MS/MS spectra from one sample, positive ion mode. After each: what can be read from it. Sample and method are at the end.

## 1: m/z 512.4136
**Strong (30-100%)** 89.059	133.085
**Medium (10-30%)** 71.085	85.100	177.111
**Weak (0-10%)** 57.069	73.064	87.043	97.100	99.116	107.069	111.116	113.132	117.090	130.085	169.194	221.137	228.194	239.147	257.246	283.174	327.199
Ion formula C26H58NO8+; adduct and structure open. (p = 0.99). tR 11.1 min.
Assigned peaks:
57.069 = C4H9+
71.085 = C5H11+
85.100 = C6H13+
89.059 = C4H9O2+
97.100 = C7H13+
107.069 = C4H11O3+
117.090 = C6H13O2+
133.085 = C6H13O3+
177.111 = C8H17O4+
239.147 = C10H23O6+
257.246 = C16H33O2+
327.199 = C14H31O8+

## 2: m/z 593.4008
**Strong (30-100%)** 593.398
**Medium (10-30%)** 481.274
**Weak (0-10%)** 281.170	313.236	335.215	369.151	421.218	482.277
Ion C32H58NaO8+, likely [M+Na]+ of C32H58O8; structure open. (p = 0.98). tR 11.3 min.
Assigned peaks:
281.170 = C14H26NaO4+
313.236 = C18H33O4+
421.218 = C21H34NaO7+
481.274 = C24H42NaO8+
593.398 = C32H58NaO8+ precursor

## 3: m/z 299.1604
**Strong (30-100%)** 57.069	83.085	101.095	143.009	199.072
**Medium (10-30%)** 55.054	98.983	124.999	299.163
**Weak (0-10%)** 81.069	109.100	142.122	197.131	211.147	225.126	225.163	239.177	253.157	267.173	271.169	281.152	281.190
C12H27O6P, [M+H]+: Bis(2-butoxyethyl) hydrogen phosphate or an isomer (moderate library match). CCCCOCCOP(=O)(O)OCCOCCCC. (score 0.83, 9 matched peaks). tR 9.6 min.
Assigned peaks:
55.054 = C4H7+
57.069 = C4H9+
83.085 = C6H11+
98.983 = H4O4P+
101.095 = C6H13O+
143.009 = C2H8O5P+
199.072 = C6H16O5P+
299.163 = C12H28O6P+ precursor

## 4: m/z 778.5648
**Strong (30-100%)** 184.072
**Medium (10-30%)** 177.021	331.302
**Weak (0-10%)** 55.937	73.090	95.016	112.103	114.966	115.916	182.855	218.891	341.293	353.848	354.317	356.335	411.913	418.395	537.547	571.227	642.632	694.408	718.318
Unassigned. tR 10.9 min.

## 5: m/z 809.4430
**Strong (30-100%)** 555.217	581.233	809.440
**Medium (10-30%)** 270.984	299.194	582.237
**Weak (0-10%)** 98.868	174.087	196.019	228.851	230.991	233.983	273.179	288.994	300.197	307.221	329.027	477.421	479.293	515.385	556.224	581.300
Unknown. tR 13.2 min.

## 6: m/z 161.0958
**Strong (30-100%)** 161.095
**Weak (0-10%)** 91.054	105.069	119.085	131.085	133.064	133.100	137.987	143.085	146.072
Ion formula C11H13O+; adduct and structure open. May be an in-source fragment. (p = 1.00). tR 15.0 min.
Assigned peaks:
91.054 = C7H7+
105.069 = C8H9+
119.085 = C9H11+
131.085 = C10H11+
133.064 = C9H9O+
133.100 = C10H13+
143.085 = C11H11+
146.072 = C10H10O+•
161.095 = C11H13O+ precursor

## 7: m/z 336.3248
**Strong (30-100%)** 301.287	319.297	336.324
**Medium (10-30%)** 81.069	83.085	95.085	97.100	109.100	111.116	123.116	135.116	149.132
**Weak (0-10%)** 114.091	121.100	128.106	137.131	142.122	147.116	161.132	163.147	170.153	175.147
Ion formula C22H42NO+; adduct and structure open. (p = 0.98). tR 11.1 min.
Assigned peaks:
81.069 = C6H9+
83.085 = C6H11+
95.085 = C7H11+
97.100 = C7H13+
109.100 = C8H13+
111.116 = C8H15+
114.091 = C6H12NO+
121.100 = C9H13+
123.116 = C9H15+
128.106 = C7H14NO+
135.116 = C10H15+
137.131 = C10H17+
142.122 = C8H16NO+
147.116 = C11H15+
149.132 = C11H17+
161.132 = C12H17+
163.147 = C12H19+
170.153 = C10H20NO+
175.147 = C13H19+
301.287 = C22H37+
319.297 = C22H39O+
336.324 = C22H42NO+ precursor

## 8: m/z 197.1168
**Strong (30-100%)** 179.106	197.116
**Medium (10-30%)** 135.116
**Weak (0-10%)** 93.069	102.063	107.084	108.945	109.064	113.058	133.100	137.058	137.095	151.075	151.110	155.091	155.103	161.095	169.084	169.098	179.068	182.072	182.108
Tentative: Loliolide (C11H16O3, [M+H]+), CC1(C)CC(O)CC2(C)OC(=O)C=C12, or a close isomer. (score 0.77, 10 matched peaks). tR 15.1 min.
Assigned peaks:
93.069 = C7H9+
107.084 = C8H11+
109.064 = C7H9O+
133.100 = C10H13+
135.116 = C10H15+
137.058 = C8H9O2+
137.095 = C9H13O+
151.075 = C9H11O2+
151.110 = C10H15O+
161.095 = C11H13O+
179.106 = C11H15O2+
197.116 = C11H17O3+ precursor

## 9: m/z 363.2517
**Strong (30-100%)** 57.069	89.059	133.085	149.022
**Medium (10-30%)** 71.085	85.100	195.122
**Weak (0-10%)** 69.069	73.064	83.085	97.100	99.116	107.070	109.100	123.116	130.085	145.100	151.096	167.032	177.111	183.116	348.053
Ion C22H35O4+, likely [M+H]+ of C22H34O4; structure open. Class: Benzene and substituted derivatives. (p = 0.92). tR 10.9 min.
Possible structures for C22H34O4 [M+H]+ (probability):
Diisoheptyl phthalate, CC(C)CCCCOC(=O)c1ccccc1C(=O)OCCCCC(C)C (0.20)
Diheptyl phthalate, CCCCCCCOC(=O)c1ccccc1C(=O)OCCCCCCC (0.20)
bis(2,4-dimethylpentan-3-yl) benzene-1,2-dicarboxylate, CC(C)C(OC(=O)c1ccccc1C(=O)OC(C(C)C)C(C)C)C(C)C (0.05)
not listed (0.55)
Assigned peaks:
57.069 = C4H9+
71.085 = C5H11+
85.100 = C6H13+
99.116 = C7H15+
107.070 = C4H11O3+
149.022 = C8H5O3+
151.096 = C6H15O4+
167.032 = C8H7O4+

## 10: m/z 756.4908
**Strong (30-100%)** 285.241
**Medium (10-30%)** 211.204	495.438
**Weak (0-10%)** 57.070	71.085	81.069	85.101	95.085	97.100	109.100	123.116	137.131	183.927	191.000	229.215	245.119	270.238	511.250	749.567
Lipid: SQDG 14:0_14:0 (C37H70O12S, [M+NH4]+). tR 12.5 min.
Assigned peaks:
95.085 = C7H11+
211.204 = C14H27O+
229.215 = C14H29O2+
285.241 = C17H33O3+
495.438 = C31H59O4+

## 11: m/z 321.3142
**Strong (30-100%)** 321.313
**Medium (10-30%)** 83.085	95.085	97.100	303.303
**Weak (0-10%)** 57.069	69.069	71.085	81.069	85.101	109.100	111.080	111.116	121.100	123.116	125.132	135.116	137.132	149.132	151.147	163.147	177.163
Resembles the [M+H-H2O]+ spectrum of FA 18:1 (m/z 265.2526); the precursor differs by +C4H8. That gives C22H41O+. Probably C4H8 more (longer chain); the site is not known. tR 11.5 min.
Assigned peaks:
57.069 = C4H9+
69.069 = C5H9+
71.085 = C5H11+
81.069 = C6H9+
83.085 = C6H11+
85.101 = C6H13+
95.085 = C7H11+
97.100 = C7H13+
109.100 = C8H13+
111.080 = C7H11O+
111.116 = C8H15+
121.100 = C9H13+
123.116 = C9H15+
125.132 = C9H17+
135.116 = C10H15+
137.132 = C10H17+
149.132 = C11H17+
151.147 = C11H19+
163.147 = C12H19+
177.163 = C13H21+
303.303 = C22H39+
321.313 = C22H41O+ precursor

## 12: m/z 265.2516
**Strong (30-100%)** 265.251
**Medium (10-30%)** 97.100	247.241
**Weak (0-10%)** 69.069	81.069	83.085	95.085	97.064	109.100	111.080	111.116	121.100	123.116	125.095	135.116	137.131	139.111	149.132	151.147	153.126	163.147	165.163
Ion formula C18H33O+; adduct and structure open. Class: Fatty Acyls. (p = 1.00). tR 10.6 min.
Assigned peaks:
69.069 = C5H9+
81.069 = C6H9+
83.085 = C6H11+
95.085 = C7H11+
97.064 = C6H9O+
97.100 = C7H13+
109.100 = C8H13+
111.080 = C7H11O+
111.116 = C8H15+
121.100 = C9H13+
123.116 = C9H15+
125.095 = C8H13O+
135.116 = C10H15+
137.131 = C10H17+
139.111 = C9H15O+
149.132 = C11H17+
151.147 = C11H19+
153.126 = C10H17O+
163.147 = C12H19+
165.163 = C12H21+
247.241 = C18H31+
265.251 = C18H33O+ precursor

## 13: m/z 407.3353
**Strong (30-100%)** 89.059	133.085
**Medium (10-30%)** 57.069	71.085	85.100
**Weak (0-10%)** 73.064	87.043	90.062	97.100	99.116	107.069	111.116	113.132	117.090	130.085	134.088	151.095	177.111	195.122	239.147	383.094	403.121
Level 2: Laureth-5 | C22H46O6 | [M+H]+ | C(CCCCCCCCCCC)OCCOCCOCCOCCOCCO The spectrum does not place double bonds or branches. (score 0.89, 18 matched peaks). tR 10.1 min.
Assigned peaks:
57.069 = C4H9+
71.085 = C5H11+
73.064 = C4H9O+
85.100 = C6H13+
87.043 = C4H7O2+
97.100 = C7H13+
99.116 = C7H15+
111.116 = C8H15+
113.132 = C8H17+
117.090 = C6H13O2+
151.095 = C6H15O4+
195.122 = C8H19O5+
239.147 = C10H23O6+

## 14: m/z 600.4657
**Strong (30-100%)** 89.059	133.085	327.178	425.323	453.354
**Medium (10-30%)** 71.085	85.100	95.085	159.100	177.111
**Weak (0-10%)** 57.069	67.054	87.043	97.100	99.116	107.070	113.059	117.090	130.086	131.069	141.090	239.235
Ion formula C30H66NO10+; adduct and structure open. (p = 0.99). tR 11.2 min.
Assigned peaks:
57.069 = C4H9+
67.054 = C5H7+
71.085 = C5H11+
85.100 = C6H13+
87.043 = C4H7O2+
89.059 = C4H9O2+
95.085 = C7H11+
97.100 = C7H13+
99.116 = C7H15+
107.070 = C4H11O3+
113.059 = C6H9O2+
117.090 = C6H13O2+
131.069 = C6H11O3+
133.085 = C6H13O3+
141.090 = C8H13O2+
159.100 = C8H15O3+
177.111 = C8H17O4+
239.235 = C16H31O+
327.178 = C17H27O6+
453.354 = C27H49O5+

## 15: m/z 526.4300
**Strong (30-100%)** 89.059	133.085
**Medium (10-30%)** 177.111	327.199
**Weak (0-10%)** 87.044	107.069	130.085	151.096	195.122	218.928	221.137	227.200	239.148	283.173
Ion C27H60NO8+, likely [M+NH4]+ of C27H56O8; structure open. (p = 0.99). tR 10.4 min.
Possible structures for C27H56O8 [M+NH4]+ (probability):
CCCCCCCCCCCCCOCCOCCOCCOCCOCCOCCOCCO (0.19)
CCCCCCCCCCCC(C)OCCOCCOCCOCCOCCOCCOCCO (in silico) (0.10)
not listed (0.71)
Assigned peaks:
107.069 = C4H11O3+
239.148 = C10H23O6+
283.173 = C12H27O7+
327.199 = C14H31O8+

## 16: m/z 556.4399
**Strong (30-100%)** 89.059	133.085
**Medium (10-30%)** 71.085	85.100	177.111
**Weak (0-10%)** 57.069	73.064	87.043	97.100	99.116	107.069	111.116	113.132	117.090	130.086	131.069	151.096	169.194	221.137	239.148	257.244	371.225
Ion formula C28H62NO9+; adduct and structure open. (p = 1.00). tR 11.2 min.
Assigned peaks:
57.069 = C4H9+
71.085 = C5H11+
73.064 = C4H9O+
85.100 = C6H13+
89.059 = C4H9O2+
107.069 = C4H11O3+
117.090 = C6H13O2+
133.085 = C6H13O3+
177.111 = C8H17O4+

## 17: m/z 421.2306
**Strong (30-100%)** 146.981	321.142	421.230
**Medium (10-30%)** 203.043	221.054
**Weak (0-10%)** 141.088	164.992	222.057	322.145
Ion C18H39NaO7P+, likely [M+Na]+ of C18H39O7P; structure open. (p = 1.00). tR 9.6 min.
Possible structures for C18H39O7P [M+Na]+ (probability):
Tri(butoxyethyl)phosphate, CCCCOCCOP(=O)(OCCOCCCC)OCCOCCCC (0.17)
not listed (0.83)
Assigned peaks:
146.981 = C2H5NaO4P+
203.043 = C6H13NaO4P+
221.054 = C6H15NaO5P+
321.142 = C12H27NaO6P+
421.230 = C18H39NaO7P+ precursor

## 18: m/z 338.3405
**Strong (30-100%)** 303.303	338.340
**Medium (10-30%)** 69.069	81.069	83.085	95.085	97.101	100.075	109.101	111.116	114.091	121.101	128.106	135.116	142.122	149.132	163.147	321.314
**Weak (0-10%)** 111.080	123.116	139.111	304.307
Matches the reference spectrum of FA 22:1 amide: C22H43NO, ion [M+H]+. tR 11.5 min.
Assigned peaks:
81.069 = C6H9+
83.085 = C6H11+
95.085 = C7H11+
97.101 = C7H13+
100.075 = C5H10NO+
109.101 = C8H13+
111.080 = C7H11O+
111.116 = C8H15+
114.091 = C6H12NO+
121.101 = C9H13+
123.116 = C9H15+
128.106 = C7H14NO+
135.116 = C10H15+
139.111 = C9H15O+
142.122 = C8H16NO+
149.132 = C11H17+
163.147 = C12H19+
303.303 = C22H39+
321.314 = C22H41O+
338.340 = C22H44NO+ precursor

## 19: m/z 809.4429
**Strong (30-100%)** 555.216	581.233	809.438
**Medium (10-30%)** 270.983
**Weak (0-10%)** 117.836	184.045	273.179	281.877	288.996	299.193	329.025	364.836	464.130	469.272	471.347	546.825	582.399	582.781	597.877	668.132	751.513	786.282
Unassigned. tR 13.0 min.

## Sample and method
Source given for the study: environmental samples
MS platform: LTQ Orbitrap Elite
Material: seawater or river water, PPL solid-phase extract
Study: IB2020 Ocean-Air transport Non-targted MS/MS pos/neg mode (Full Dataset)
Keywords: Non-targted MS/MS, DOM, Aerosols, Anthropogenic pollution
